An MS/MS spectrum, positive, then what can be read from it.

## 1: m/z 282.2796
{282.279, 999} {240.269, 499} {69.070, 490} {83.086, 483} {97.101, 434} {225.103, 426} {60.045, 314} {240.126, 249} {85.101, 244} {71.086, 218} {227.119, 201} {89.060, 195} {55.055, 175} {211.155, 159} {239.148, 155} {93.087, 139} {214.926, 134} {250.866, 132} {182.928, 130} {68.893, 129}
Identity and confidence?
Composition C18H36NO+; not identified further. tR 493 s.
Chance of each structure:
- N-[(2S,3R)-3-hydroxyhexadecan-2-yl]acetamide, CCCCCCCCCCCCCC(O)C(C)NC(C)=O as [M+H-H2O]+ 30%
- N-[(E)-hexadec-2-enyl]acetamide, CCCCCCCCCCCCCC=CCNC(C)=O as [M+H]+ 9%
- not listed 61%
Fragment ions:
- 55.055 = C4H7+
- 60.045 = C2H6NO+
- 69.070 = C5H9+
- 71.086 = C5H11+
- 83.086 = C6H11+
- 85.101 = C6H13+
- 97.101 = C7H13+
- 240.269 = C16H34N+
- 282.279 = precursor

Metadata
Organism: Homo sapiens
Mass spectrometer: Q Exactive
Preparation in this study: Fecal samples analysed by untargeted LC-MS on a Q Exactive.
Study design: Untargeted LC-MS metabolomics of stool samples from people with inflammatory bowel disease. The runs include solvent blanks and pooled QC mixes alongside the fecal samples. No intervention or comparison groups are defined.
Material: feces
Clinical group: inflammatory bowel disease
Dataset: IBD Stool Samples Metabolomics
Accession: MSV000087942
